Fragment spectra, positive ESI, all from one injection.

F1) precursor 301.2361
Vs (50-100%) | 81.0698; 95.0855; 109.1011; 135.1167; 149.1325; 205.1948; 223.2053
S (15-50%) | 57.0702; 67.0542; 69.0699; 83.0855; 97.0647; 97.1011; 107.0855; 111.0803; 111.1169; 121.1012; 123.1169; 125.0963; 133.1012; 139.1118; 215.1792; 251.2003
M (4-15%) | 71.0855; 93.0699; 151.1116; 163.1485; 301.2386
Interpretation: Assigned ions: 205.1948 C15H25+, 95.0855 C7H11+. C17H33O4+; most likely C17H32O4 as [M+H]+. No structure assigned. Retention time: 460 s.

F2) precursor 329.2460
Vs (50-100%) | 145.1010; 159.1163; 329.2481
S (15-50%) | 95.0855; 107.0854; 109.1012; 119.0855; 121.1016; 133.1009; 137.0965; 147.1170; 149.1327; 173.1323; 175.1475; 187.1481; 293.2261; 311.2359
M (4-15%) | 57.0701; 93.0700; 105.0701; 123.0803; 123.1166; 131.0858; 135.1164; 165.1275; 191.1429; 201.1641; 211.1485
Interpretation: Assigned ions: 187.1481 C14H19+, 173.1323 C13H17+, 159.1163 C12H15+, 145.1010 C11H13+. Composition C22H33O2+; not identified further. Retention time: 459 s.

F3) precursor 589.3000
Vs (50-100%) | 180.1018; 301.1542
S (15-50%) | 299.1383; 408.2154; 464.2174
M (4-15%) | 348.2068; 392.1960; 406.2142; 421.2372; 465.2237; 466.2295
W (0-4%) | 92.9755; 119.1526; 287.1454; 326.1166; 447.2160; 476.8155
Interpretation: C33H41N4O6+; most likely C33H40N4O6 as [M+H]+. No structure assigned. Class: Tetrapyrroles and derivatives. Retention time: 471 s.
Possible structures for C33H40N4O6 [M+H]+ (probability): 0.30 C=CC1=C(C)C(Cc2[nH]c(Cc3[nH]c(CC4NC(=O)C(C)=C4C=C)c(C)c3CCC(=O)O)c(CCC(=O)O)c2C)NC1=O; 0.70 other

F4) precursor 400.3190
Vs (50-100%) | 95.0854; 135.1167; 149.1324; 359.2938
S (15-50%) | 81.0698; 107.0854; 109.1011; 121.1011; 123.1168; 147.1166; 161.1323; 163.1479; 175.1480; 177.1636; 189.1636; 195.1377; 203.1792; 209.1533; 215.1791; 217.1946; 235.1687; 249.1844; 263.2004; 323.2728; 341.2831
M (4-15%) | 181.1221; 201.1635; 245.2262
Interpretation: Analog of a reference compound (CC(CCC(=O)O)C1CCC2C3CCC4CC(NCC(=O)O)CCC4(C)C3CCC12C); mass difference -34.0055, -H2O2. That gives C26H41NO2 ([M+H]+). Likely change: H2O2 fewer. The formula is firmer than the structure. Retention time: 459 s.

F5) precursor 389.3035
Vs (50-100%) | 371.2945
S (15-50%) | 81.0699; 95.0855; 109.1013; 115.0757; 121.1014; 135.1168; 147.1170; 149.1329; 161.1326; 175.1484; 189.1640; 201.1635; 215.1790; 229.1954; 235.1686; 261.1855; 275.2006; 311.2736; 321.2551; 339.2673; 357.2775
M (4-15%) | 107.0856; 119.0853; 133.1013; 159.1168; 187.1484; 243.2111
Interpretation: Peaks explained: 371.2945 C25H39O2+, 339.2673 C24H35O+, 161.1326 C12H17+, 135.1168 C10H15+, 109.1013 C8H13+, 95.0855 C7H11+. Composition C25H41O3+; not identified further. Class: Steroids and steroid derivatives. Retention time: 475 s.
Possible structures for C25H42O4 [M+H-H2O]+ (probability): 0.23 Methyl Deoxycholate, COC(=O)CCC(C)C1CCC2C3CCC4CC(O)CCC4(C)C3CC(O)C12C; 0.03 COC1CCC2(C)C(CCC3C2CC(O)C2(C)C(C(C)CCC(=O)O)CCC32)C1; 0.74 other

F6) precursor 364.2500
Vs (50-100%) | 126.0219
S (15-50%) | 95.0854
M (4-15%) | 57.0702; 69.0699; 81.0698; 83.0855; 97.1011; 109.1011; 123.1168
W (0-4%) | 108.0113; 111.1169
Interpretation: Main product ions: 126.0219 C2H8NO3S+, 109.1011 C8H13+, 95.0854 C7H11+, 83.0855 C6H11+, 81.0698 C6H9+, 69.0699 C5H9+. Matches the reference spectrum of Tau-C16:0. Formula C18H37NO4S, ion [M+H]+, structure CCCCCCCCCCCCCCCC(=O)NCCS(=O)(=O)O. Branching and double-bond position are not determined by this spectrum. Belongs to Fatty Acyls. Retention time: 463 s.

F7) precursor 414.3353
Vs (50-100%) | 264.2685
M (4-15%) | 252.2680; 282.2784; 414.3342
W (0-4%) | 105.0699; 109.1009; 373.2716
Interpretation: Composition C27H44NO2+; not identified further. Retention time: 513 s.

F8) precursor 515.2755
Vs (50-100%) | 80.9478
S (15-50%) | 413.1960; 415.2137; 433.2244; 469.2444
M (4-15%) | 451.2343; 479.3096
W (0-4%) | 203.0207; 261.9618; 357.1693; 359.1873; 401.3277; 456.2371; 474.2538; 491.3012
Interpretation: No annotation. Retention time: 461 s.

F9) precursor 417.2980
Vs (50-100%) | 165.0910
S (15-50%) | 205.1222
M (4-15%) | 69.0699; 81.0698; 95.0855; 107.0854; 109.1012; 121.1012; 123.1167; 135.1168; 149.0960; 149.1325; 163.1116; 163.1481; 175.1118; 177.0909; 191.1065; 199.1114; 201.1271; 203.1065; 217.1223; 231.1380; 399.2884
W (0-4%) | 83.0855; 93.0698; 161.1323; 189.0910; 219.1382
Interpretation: Peaks explained: 205.1222 C13H17O2+, 165.0910 C10H13O2+. Composition C26H41O4+; not identified further. Class: Prenol lipids. Retention time: 467 s.

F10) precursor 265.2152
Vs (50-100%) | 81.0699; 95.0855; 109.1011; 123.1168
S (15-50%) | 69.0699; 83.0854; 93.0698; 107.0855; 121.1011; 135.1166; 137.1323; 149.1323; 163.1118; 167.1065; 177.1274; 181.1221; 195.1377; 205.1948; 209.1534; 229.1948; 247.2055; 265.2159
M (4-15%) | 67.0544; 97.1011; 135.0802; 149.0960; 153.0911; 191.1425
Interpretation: Composition C17H29O2+; not identified further. Retention time: 474 s.

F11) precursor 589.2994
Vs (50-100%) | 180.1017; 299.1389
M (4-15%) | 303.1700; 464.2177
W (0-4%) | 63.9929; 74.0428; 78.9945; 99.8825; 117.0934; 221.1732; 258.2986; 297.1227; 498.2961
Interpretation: C33H41N4O6+; most likely C33H40N4O6 as [M+H]+. No structure assigned. Class: Tetrapyrroles and derivatives. Retention time: 494 s.

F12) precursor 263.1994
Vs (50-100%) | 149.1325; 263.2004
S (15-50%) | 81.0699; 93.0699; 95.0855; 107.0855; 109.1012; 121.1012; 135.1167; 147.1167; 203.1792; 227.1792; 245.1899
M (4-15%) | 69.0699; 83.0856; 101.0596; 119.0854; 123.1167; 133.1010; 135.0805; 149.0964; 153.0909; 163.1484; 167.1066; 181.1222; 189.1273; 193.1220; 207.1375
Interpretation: Composition C17H27O2+; not identified further. Retention time: 460 s.

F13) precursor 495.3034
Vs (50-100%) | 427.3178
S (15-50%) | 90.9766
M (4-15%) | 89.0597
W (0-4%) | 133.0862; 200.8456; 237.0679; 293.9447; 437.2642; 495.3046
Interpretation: Unassigned. Retention time: 488 s.

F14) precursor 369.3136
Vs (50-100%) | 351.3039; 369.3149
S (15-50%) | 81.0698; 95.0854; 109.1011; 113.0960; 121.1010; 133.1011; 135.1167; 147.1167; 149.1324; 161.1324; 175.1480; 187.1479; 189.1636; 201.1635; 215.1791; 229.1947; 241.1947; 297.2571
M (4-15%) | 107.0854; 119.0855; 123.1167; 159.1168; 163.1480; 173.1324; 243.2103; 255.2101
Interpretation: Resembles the [M+H-2H2O]+ spectrum of Lithocholic acid (CC(CCC(=O)O)C1CCC2C3CCC4CC(O)CCC4(C)C3CCC12C, m/z 341.2839); the precursor differs by +C2H4. That gives C26H41O+. The scaffold is a hypothesis. Retention time: 487 s.

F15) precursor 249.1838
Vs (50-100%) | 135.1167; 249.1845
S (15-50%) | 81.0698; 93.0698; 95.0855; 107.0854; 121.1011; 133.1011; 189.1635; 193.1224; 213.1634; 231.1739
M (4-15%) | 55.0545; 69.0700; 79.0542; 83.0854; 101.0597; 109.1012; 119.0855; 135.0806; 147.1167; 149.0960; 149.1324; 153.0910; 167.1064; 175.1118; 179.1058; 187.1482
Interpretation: Peaks explained: 189.1635 C14H21+, 135.1167 C10H15+, 121.1011 C9H13+, 107.0854 C8H11+, 95.0855 C7H11+, 93.0698 C7H9+. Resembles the [M+H-H2O]+ spectrum of FA 18:3;O (m/z 277.2162); the precursor differs by -C2H4. Ion formula C16H25O2+. Treat the relationship as a lead only. Retention time: 460 s.

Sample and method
Organism or sample type: Panthera tigris
Mass spectrometer: Q Exactive
Sample: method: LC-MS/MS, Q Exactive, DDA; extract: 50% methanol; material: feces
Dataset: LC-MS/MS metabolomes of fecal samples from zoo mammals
